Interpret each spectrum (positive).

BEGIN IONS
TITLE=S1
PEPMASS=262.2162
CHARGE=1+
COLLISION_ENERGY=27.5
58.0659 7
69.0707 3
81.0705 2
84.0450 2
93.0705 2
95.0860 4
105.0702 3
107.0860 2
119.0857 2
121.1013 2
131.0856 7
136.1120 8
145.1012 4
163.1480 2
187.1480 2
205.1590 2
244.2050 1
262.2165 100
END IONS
Ion formula C17H28NO+; adduct and structure open.
Fragment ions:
- 58.0659 C3H8N+
- 69.0707 C5H9+
- 81.0705 C6H9+
- 84.0450 C4H6NO+
- 93.0705 C7H9+
- 95.0860 C7H11+
- 105.0702 C8H9+
- 107.0860 C8H11+
- 119.0857 C9H11+
- 121.1013 C9H13+
- 131.0856 C10H11+
- 136.1120 C9H14N+
- 145.1012 C11H13+
- 163.1480 C12H19+
- 187.1480 C14H19+
- 205.1590 C14H21O+
- 262.2165 precursor

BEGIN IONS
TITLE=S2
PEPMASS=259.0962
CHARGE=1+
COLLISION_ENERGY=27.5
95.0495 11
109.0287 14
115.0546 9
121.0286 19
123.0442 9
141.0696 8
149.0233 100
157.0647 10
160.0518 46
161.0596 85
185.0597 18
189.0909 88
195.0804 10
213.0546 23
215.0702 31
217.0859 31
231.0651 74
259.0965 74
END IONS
Ion formula C15H15O4+; adduct and structure open.
Fragment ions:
- 95.0495 C6H7O+
- 109.0287 C6H5O2+
- 115.0546 C9H7+
- 121.0286 C7H5O2+
- 123.0442 C7H7O2+
- 141.0696 C11H9+
- 149.0233 C8H5O3+
- 157.0647 C11H9O+
- 160.0518 C10H8O2+•
- 161.0596 C10H9O2+
- 185.0597 C12H9O2+
- 189.0909 C12H13O2+
- 195.0804 C14H11O+
- 213.0546 C13H9O3+
- 215.0702 C13H11O3+
- 217.0859 C13H13O3+
- 231.0651 C13H11O4+
- 259.0965 precursor

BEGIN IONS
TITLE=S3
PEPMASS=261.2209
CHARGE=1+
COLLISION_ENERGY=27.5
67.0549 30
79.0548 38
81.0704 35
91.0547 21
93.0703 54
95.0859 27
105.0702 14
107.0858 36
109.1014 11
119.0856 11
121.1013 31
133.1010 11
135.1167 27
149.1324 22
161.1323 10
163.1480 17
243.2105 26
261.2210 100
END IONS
Ion formula C18H29O+; adduct and structure open.
Fragment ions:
- 67.0549 C5H7+
- 79.0548 C6H7+
- 81.0704 C6H9+
- 91.0547 C7H7+
- 93.0703 C7H9+
- 95.0859 C7H11+
- 105.0702 C8H9+
- 107.0858 C8H11+
- 109.1014 C8H13+
- 119.0856 C9H11+
- 121.1013 C9H13+
- 133.1010 C10H13+
- 135.1167 C10H15+
- 149.1324 C11H17+
- 161.1323 C12H17+
- 163.1480 C12H19+
- 243.2105 C18H27+
- 261.2210 precursor

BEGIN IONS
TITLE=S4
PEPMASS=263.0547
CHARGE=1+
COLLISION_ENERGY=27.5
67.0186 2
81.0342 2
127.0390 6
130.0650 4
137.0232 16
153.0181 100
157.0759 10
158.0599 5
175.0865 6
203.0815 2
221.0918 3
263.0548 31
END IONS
C13H11O6+; most likely C13H10O6 as [M+H]+. No structure assigned. Likely class: Benzene and substituted derivatives.
Fragment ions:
- 127.0390 C6H7O3+
- 137.0232 C7H5O3+
- 153.0181 C7H5O4+
- 263.0548 precursor
Possible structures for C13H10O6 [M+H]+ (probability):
- Maclurin, O=C(c1ccc(O)c(O)c1)c1c(O)cc(O)cc1O (30%)
- (2,6-dihydroxyphenyl)-(2,4,6-trihydroxyphenyl)methanone, O=C(c1c(O)cccc1O)c1c(O)cc(O)cc1O (15%)
- (2,3-dihydroxyphenyl)-(2,4,6-trihydroxyphenyl)methanone, O=C(c1cccc(O)c1O)c1c(O)cc(O)cc1O (12%)
- (2,4-dihydroxyphenyl)-(2,4,6-trihydroxyphenyl)methanone, O=C(c1ccc(O)cc1O)c1c(O)cc(O)cc1O (in silico) (3%)
- not listed (40%)

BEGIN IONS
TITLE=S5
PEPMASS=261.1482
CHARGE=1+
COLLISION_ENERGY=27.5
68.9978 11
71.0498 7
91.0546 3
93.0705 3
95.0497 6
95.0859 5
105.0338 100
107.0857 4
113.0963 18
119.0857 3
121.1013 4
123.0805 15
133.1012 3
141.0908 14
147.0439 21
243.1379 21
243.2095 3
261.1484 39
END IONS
Ion formula C16H21O3+; adduct and structure open.
Fragment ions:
- 68.9978 C3HO2+
- 71.0498 C4H7O+
- 95.0497 C6H7O+
- 95.0859 C7H11+
- 105.0338 C7H5O+
- 113.0963 C7H13O+
- 123.0805 C8H11O+
- 141.0908 C8H13O2+
- 147.0439 C9H7O2+
- 243.1379 C16H19O2+
- 261.1484 precursor

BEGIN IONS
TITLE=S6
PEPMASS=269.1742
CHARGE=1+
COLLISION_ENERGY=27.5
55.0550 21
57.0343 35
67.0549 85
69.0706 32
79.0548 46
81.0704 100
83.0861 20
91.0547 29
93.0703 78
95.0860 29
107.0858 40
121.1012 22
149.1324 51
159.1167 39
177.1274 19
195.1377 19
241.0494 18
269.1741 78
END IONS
Ion formula C15H25O4+; adduct and structure open.
Fragment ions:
- 55.0550 C4H7+
- 57.0343 C3H5O+
- 67.0549 C5H7+
- 69.0706 C5H9+
- 79.0548 C6H7+
- 81.0704 C6H9+
- 83.0861 C6H11+
- 91.0547 C7H7+
- 93.0703 C7H9+
- 95.0860 C7H11+
- 107.0858 C8H11+
- 121.1012 C9H13+
- 149.1324 C11H17+
- 159.1167 C12H15+
- 177.1274 C12H17O+
- 195.1377 C12H19O2+
- 269.1741 precursor

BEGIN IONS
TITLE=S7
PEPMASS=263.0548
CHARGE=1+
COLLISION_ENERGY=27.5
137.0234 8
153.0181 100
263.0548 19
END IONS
Ion formula C13H11O6+; adduct and structure open. Likely class: Benzene and substituted derivatives.
Fragment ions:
- 137.0234 C7H5O3+
- 153.0181 C7H5O4+
- 263.0548 precursor

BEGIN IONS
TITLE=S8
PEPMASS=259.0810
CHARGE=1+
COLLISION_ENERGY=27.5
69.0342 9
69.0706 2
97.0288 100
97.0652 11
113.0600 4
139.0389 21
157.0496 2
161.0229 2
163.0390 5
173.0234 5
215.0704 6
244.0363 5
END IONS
Ion formula C11H15O7+; adduct and structure open.
Fragment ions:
- 69.0342 C4H5O+
- 97.0288 C5H5O2+
- 97.0652 C6H9O+
- 139.0389 C7H7O3+
- 163.0390 C9H7O3+
Possible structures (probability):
- CC(=O)OCC1OC(O)C(OC(C)=O)C1OC(C)=O as [M+H-H2O]+ (5%)
- (2,3-diacetyloxy-3,4-dihydro-2H-pyran-4-yl) acetate, CC(=O)OC1C=COC(OC(C)=O)C1OC(C)=O as [M+H]+ (5%)
- not listed (90%)

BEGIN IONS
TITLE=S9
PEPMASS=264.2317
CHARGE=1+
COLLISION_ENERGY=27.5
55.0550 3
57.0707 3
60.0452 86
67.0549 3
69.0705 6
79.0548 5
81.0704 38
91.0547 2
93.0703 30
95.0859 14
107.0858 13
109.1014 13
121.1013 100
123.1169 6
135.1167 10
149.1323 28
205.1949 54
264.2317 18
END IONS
Ion formula C17H30NO+; adduct and structure open. Likely class: Prenol lipids.
Fragment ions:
- 60.0452 C2H6NO+
- 69.0705 C5H9+
- 79.0548 C6H7+
- 81.0704 C6H9+
- 93.0703 C7H9+
- 95.0859 C7H11+
- 107.0858 C8H11+
- 109.1014 C8H13+
- 121.1013 C9H13+
- 123.1169 C9H15+
- 135.1167 C10H15+
- 149.1323 C11H17+
- 205.1949 C15H25+
- 264.2317 precursor
Possible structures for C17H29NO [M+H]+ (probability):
- CC(=O)NC1(C)CCC(C(C)=CC=CC(C)C)CC1 (16%)
- CC(=O)NC(C)(CCC=C(C)C)C1CC=C(C)CC1 (in silico) (6%)
- CC(=O)NC12CCCC(C)(CCC3C1CC3(C)C)C2 (4%)
- not listed (74%)

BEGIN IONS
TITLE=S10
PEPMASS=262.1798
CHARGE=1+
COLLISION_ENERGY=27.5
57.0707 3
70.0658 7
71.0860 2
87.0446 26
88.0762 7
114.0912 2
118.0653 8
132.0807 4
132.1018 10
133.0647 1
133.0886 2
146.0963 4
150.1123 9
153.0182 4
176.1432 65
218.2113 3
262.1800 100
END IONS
Ion formula C16H24NO2+; adduct and structure open.
Fragment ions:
- 57.0707 C4H9+
- 70.0658 C4H8N+
- 87.0446 C4H7O2+
- 88.0762 C4H10NO+
- 118.0653 C8H8N+
- 132.0807 C9H10N+
- 132.1018 C6H14NO2+
- 146.0963 C10H12N+
- 176.1432 C12H18N+
- 262.1800 precursor

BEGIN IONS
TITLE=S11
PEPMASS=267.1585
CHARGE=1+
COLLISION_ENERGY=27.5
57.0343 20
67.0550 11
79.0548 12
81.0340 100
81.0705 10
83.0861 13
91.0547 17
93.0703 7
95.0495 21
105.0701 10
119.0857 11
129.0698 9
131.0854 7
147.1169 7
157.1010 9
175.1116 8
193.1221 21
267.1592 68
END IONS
Ion formula C15H23O4+; adduct and structure open.
Fragment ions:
- 57.0343 C3H5O+
- 67.0550 C5H7+
- 79.0548 C6H7+
- 81.0340 C5H5O+
- 81.0705 C6H9+
- 83.0861 C6H11+
- 91.0547 C7H7+
- 93.0703 C7H9+
- 95.0495 C6H7O+
- 105.0701 C8H9+
- 119.0857 C9H11+
- 129.0698 C10H9+
- 131.0854 C10H11+
- 147.1169 C11H15+
- 157.1010 C12H13+
- 175.1116 C12H15O+
- 193.1221 C12H17O2+
- 267.1592 precursor

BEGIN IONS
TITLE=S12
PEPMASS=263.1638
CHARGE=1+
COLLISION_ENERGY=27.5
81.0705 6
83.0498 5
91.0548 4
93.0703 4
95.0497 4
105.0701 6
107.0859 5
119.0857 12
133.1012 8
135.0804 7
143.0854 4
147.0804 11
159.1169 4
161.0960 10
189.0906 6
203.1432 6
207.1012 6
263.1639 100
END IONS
Ion formula C16H23O3+; adduct and structure open.
Fragment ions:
- 81.0705 C6H9+
- 83.0498 C5H7O+
- 91.0548 C7H7+
- 93.0703 C7H9+
- 95.0497 C6H7O+
- 105.0701 C8H9+
- 107.0859 C8H11+
- 119.0857 C9H11+
- 133.1012 C10H13+
- 135.0804 C9H11O+
- 143.0854 C11H11+
- 147.0804 C10H11O+
- 159.1169 C12H15+
- 161.0960 C11H13O+
- 189.0906 C12H13O2+
- 203.1432 C14H19O+
- 207.1012 C12H15O3+
- 263.1639 precursor

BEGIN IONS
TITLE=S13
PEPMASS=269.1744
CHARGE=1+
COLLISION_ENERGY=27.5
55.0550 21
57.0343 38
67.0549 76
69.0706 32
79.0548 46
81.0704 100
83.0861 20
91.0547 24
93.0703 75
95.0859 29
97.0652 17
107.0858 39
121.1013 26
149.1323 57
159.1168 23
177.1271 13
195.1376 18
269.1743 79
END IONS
Ion formula C15H25O4+; adduct and structure open.
Fragment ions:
- 55.0550 C4H7+
- 57.0343 C3H5O+
- 67.0549 C5H7+
- 69.0706 C5H9+
- 79.0548 C6H7+
- 81.0704 C6H9+
- 83.0861 C6H11+
- 91.0547 C7H7+
- 93.0703 C7H9+
- 95.0859 C7H11+
- 97.0652 C6H9O+
- 107.0858 C8H11+
- 121.1013 C9H13+
- 149.1323 C11H17+
- 159.1168 C12H15+
- 177.1271 C12H17O+
- 195.1376 C12H19O2+
- 269.1743 precursor

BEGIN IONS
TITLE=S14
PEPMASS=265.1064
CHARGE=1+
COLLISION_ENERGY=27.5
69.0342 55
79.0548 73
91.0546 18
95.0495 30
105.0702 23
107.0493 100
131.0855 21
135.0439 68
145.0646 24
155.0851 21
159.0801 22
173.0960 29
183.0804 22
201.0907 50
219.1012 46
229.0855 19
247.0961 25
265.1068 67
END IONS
C14H17O5+; most likely C14H16O5 as [M+H]+. No structure assigned.
Fragment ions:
- 69.0342 C4H5O+
- 79.0548 C6H7+
- 91.0546 C7H7+
- 95.0495 C6H7O+
- 105.0702 C8H9+
- 107.0493 C7H7O+
- 131.0855 C10H11+
- 135.0439 C8H7O2+
- 145.0646 C10H9O+
- 155.0851 C12H11+
- 159.0801 C11H11O+
- 173.0960 C12H13O+
- 183.0804 C13H11O+
- 201.0907 C13H13O2+
- 219.1012 C13H15O3+
- 229.0855 C14H13O3+
- 247.0961 C14H15O4+
- 265.1068 precursor

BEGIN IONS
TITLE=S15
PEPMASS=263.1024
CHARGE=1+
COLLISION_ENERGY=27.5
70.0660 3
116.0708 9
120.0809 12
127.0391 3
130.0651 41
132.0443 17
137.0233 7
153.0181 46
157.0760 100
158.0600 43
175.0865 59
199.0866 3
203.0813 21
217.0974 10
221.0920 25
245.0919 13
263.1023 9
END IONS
C13H15N2O4+; most likely C13H14N2O4 as [M+H]+. No structure assigned. Likely class: Indoles and derivatives.
Fragment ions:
- 116.0708 C5H10NO2+
- 120.0809 C8H10N+
- 130.0651 C9H8N+
- 132.0443 C8H6NO+
- 137.0233 C7H5O3+
- 153.0181 C7H5O4+
- 157.0760 C10H9N2+
- 158.0600 C10H8NO+
- 175.0865 C10H11N2O+
- 203.0813 C11H11N2O2+
- 217.0974 C12H13N2O2+
- 221.0920 C11H13N2O3+
- 245.0919 C13H13N2O3+
- 263.1023 precursor
Possible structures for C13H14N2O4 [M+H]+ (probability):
- CC(=O)N1C(C(=O)O)CC2(O)c3ccccc3NC12 (40%)
- 2-acetamido-3-(2-oxo-1,3-dihydroindol-3-yl)propanoic acid, CC(=O)NC(CC1C(=O)Nc2ccccc21)C(=O)O (16%)
- not listed (44%)

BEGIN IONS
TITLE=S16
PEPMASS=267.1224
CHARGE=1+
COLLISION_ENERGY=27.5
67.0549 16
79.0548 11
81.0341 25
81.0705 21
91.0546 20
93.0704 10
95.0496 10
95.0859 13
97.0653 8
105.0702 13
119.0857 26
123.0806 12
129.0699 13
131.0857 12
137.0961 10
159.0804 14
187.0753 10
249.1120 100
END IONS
Ion formula C14H19O5+; adduct and structure open.
Fragment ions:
- 67.0549 C5H7+
- 79.0548 C6H7+
- 81.0341 C5H5O+
- 81.0705 C6H9+
- 91.0546 C7H7+
- 93.0704 C7H9+
- 95.0496 C6H7O+
- 95.0859 C7H11+
- 97.0653 C6H9O+
- 105.0702 C8H9+
- 119.0857 C9H11+
- 123.0806 C8H11O+
- 129.0699 C10H9+
- 131.0857 C10H11+
- 137.0961 C9H13O+
- 159.0804 C11H11O+
- 187.0753 C12H11O2+
- 249.1120 C14H17O4+

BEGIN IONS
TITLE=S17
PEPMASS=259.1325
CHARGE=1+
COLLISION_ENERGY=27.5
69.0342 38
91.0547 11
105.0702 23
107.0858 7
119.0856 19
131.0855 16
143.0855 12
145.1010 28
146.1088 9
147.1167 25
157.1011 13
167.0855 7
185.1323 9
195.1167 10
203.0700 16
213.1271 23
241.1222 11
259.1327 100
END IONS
Ion formula C16H19O3+; adduct and structure open.
Fragment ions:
- 69.0342 C4H5O+
- 91.0547 C7H7+
- 105.0702 C8H9+
- 107.0858 C8H11+
- 119.0856 C9H11+
- 131.0855 C10H11+
- 143.0855 C11H11+
- 145.1010 C11H13+
- 146.1088 C11H14+•
- 147.1167 C11H15+
- 157.1011 C12H13+
- 167.0855 C13H11+
- 185.1323 C14H17+
- 195.1167 C15H15+
- 203.0700 C12H11O3+
- 213.1271 C15H17O+
- 241.1222 C16H17O2+
- 259.1327 precursor

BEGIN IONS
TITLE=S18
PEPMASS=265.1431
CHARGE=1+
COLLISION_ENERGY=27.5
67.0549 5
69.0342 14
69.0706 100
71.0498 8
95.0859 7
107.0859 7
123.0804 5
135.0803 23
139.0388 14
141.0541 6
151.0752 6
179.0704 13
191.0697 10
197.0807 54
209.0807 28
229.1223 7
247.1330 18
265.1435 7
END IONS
Ion formula C15H21O4+; adduct and structure open.
Fragment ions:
- 67.0549 C5H7+
- 69.0342 C4H5O+
- 69.0706 C5H9+
- 71.0498 C4H7O+
- 95.0859 C7H11+
- 107.0859 C8H11+
- 123.0804 C8H11O+
- 135.0803 C9H11O+
- 139.0388 C7H7O3+
- 141.0541 C7H9O3+
- 151.0752 C9H11O2+
- 179.0704 C10H11O3+
- 191.0697 C11H11O3+
- 197.0807 C10H13O4+
- 209.0807 C11H13O4+
- 229.1223 C15H17O2+
- 247.1330 C15H19O3+
- 265.1435 precursor

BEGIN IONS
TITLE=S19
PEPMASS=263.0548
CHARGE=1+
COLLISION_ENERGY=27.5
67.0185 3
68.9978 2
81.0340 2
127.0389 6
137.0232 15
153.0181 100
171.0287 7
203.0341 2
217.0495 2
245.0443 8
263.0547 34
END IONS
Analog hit: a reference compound | O=C1c2cc(O)cc(O)c2OCC1c1ccc(O)c(O)c1 | [M+H]+ | delta -26.0157 | -C2H2. Formula C13H10O6, [M+H]+. Treat the relationship as a lead only.
Fragment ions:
- 67.0185 C4H3O+
- 68.9978 C3HO2+
- 81.0340 C5H5O+
- 137.0232 C7H5O3+
- 153.0181 C7H5O4+
- 171.0287 C7H7O5+
- 245.0443 C13H9O5+
- 263.0547 precursor

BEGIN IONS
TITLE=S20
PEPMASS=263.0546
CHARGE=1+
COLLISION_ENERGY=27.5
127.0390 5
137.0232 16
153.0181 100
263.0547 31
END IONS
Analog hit: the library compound | O=C1c2cc(O)cc(O)c2OCC1c1ccc(O)c(O)c1 | [M+H]+ | delta -26.0157 | -C2H2. So [M+H]+ of C13H10O6. Likely change: C2H2 fewer. The link is tentative.
Fragment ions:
- 137.0232 C7H5O3+
- 153.0181 C7H5O4+
- 263.0547 precursor

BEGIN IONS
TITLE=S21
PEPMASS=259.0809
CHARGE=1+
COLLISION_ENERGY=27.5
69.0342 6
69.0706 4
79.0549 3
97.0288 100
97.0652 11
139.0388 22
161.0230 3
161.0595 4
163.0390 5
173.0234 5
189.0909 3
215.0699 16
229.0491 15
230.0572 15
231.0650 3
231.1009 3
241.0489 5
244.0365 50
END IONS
Ion formula C11H15O7+; adduct and structure open.
Fragment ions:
- 69.0342 C4H5O+
- 97.0288 C5H5O2+
- 97.0652 C6H9O+
- 139.0388 C7H7O3+
- 161.0595 C10H9O2+
- 163.0390 C9H7O3+
Possible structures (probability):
- CC(=O)OCC1OC(O)C(OC(C)=O)C1OC(C)=O as [M+H-H2O]+ (5%)
- (2,3-diacetyloxy-3,4-dihydro-2H-pyran-4-yl) acetate, CC(=O)OC1C=COC(OC(C)=O)C1OC(C)=O as [M+H]+ (5%)
- not listed (90%)

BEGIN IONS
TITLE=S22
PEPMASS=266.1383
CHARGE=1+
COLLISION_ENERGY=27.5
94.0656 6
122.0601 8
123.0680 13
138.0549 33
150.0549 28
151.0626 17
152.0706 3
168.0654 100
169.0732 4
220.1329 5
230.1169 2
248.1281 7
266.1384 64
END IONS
Ion formula C14H20NO4+; adduct and structure open. Likely class: Pyridines and derivatives.
Fragment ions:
- 94.0656 C6H8N+
- 122.0601 C7H8NO+
- 123.0680 C7H9NO+•
- 138.0549 C7H8NO2+
- 150.0549 C8H8NO2+
- 151.0626 C8H9NO2+•
- 168.0654 C8H10NO3+
- 220.1329 C13H18NO2+
- 248.1281 C14H18NO3+
- 266.1384 precursor

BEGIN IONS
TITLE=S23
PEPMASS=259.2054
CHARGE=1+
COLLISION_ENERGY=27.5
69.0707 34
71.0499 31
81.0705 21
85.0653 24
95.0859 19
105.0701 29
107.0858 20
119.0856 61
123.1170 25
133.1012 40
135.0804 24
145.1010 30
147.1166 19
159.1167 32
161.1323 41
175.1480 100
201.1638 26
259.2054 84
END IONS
Ion formula C18H27O+; adduct and structure open. Likely class: Prenol lipids.
Fragment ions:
- 69.0707 C5H9+
- 71.0499 C4H7O+
- 81.0705 C6H9+
- 85.0653 C5H9O+
- 95.0859 C7H11+
- 105.0701 C8H9+
- 107.0858 C8H11+
- 119.0856 C9H11+
- 123.1170 C9H15+
- 133.1012 C10H13+
- 135.0804 C9H11O+
- 145.1010 C11H13+
- 147.1166 C11H15+
- 159.1167 C12H15+
- 161.1323 C12H17+
- 175.1480 C13H19+
- 201.1638 C15H21+
- 259.2054 precursor

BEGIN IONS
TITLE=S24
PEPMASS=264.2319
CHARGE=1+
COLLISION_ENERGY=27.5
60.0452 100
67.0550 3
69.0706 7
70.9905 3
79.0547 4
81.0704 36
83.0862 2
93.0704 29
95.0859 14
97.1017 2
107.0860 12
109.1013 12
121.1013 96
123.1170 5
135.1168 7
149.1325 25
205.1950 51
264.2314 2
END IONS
Ion formula C17H30NO+; adduct and structure open. Likely class: Prenol lipids.
Fragment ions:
- 60.0452 C2H6NO+
- 69.0706 C5H9+
- 79.0547 C6H7+
- 81.0704 C6H9+
- 93.0704 C7H9+
- 95.0859 C7H11+
- 107.0860 C8H11+
- 109.1013 C8H13+
- 121.1013 C9H13+
- 123.1170 C9H15+
- 135.1168 C10H15+
- 149.1325 C11H17+
- 205.1950 C15H25+
- 264.2314 precursor
Possible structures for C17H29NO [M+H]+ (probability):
- CC(=O)NC1(C)CCC(C(C)=CC=CC(C)C)CC1 (16%)
- CC(=O)NC(C)(CCC=C(C)C)C1CC=C(C)CC1 (in silico) (6%)
- CC(=O)NC12CCCC(C)(CCC3C1CC3(C)C)C2 (4%)
- not listed (74%)

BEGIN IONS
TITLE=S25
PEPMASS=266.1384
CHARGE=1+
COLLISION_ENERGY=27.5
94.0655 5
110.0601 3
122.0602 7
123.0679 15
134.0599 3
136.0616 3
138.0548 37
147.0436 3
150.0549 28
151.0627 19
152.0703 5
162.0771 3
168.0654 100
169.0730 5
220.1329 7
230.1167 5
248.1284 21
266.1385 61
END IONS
Ion formula C14H20NO4+; adduct and structure open. Likely class: Pyridines and derivatives.
Fragment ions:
- 94.0655 C6H8N+
- 122.0602 C7H8NO+
- 123.0679 C7H9NO+•
- 138.0548 C7H8NO2+
- 150.0549 C8H8NO2+
- 151.0627 C8H9NO2+•
- 152.0703 C8H10NO2+
- 168.0654 C8H10NO3+
- 220.1329 C13H18NO2+
- 248.1284 C14H18NO3+
- 266.1385 precursor

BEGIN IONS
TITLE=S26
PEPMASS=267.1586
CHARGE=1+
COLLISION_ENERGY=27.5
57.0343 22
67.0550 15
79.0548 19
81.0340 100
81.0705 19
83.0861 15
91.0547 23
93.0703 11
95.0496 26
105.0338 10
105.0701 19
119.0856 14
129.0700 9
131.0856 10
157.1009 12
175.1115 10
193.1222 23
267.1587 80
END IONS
Ion formula C15H23O4+; adduct and structure open.
Fragment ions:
- 57.0343 C3H5O+
- 67.0550 C5H7+
- 79.0548 C6H7+
- 81.0340 C5H5O+
- 81.0705 C6H9+
- 83.0861 C6H11+
- 91.0547 C7H7+
- 93.0703 C7H9+
- 95.0496 C6H7O+
- 105.0338 C7H5O+
- 105.0701 C8H9+
- 119.0856 C9H11+
- 129.0700 C10H9+
- 131.0856 C10H11+
- 157.1009 C12H13+
- 175.1115 C12H15O+
- 193.1222 C12H17O2+
- 267.1587 precursor

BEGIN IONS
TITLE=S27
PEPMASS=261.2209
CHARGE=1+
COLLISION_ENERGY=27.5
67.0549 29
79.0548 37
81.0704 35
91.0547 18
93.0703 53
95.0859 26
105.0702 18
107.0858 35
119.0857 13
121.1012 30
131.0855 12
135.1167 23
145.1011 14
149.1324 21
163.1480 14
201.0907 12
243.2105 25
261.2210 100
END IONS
Ion formula C18H29O+; adduct and structure open.
Fragment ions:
- 67.0549 C5H7+
- 79.0548 C6H7+
- 81.0704 C6H9+
- 91.0547 C7H7+
- 93.0703 C7H9+
- 95.0859 C7H11+
- 105.0702 C8H9+
- 107.0858 C8H11+
- 119.0857 C9H11+
- 121.1012 C9H13+
- 131.0855 C10H11+
- 135.1167 C10H15+
- 145.1011 C11H13+
- 149.1324 C11H17+
- 163.1480 C12H19+
- 243.2105 C18H27+
- 261.2210 precursor

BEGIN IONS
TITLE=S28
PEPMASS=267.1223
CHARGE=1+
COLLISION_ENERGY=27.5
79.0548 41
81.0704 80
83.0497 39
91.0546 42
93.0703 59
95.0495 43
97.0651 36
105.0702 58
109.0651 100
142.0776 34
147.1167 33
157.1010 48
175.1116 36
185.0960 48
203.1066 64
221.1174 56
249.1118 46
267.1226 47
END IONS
C14H19O5+; most likely C14H18O5 as [M+H]+. No structure assigned.
Fragment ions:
- 79.0548 C6H7+
- 81.0704 C6H9+
- 83.0497 C5H7O+
- 91.0546 C7H7+
- 93.0703 C7H9+
- 95.0495 C6H7O+
- 97.0651 C6H9O+
- 105.0702 C8H9+
- 109.0651 C7H9O+
- 142.0776 C11H10+•
- 147.1167 C11H15+
- 157.1010 C12H13+
- 175.1116 C12H15O+
- 185.0960 C13H13O+
- 203.1066 C13H15O2+
- 221.1174 C13H17O3+
- 249.1118 C14H17O4+
- 267.1226 precursor

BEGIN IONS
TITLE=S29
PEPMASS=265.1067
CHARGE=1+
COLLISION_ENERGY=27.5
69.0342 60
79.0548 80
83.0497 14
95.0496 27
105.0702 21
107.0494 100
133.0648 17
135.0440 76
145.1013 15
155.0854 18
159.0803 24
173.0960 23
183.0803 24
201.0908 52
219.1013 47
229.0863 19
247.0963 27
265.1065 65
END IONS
Ion formula C14H17O5+; adduct and structure open.
Fragment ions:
- 69.0342 C4H5O+
- 79.0548 C6H7+
- 83.0497 C5H7O+
- 95.0496 C6H7O+
- 105.0702 C8H9+
- 107.0494 C7H7O+
- 133.0648 C9H9O+
- 135.0440 C8H7O2+
- 145.1013 C11H13+
- 155.0854 C12H11+
- 159.0803 C11H11O+
- 173.0960 C12H13O+
- 183.0803 C13H11O+
- 201.0908 C13H13O2+
- 219.1013 C13H15O3+
- 229.0863 C14H13O3+
- 247.0963 C14H15O4+
- 265.1065 precursor

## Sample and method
Study organism: Hypericum longistylum
Mass spectrometer: Q Exactive
Data set: Reference metabolome of Hypericum longistylum, several tissues, redundant spectra removed
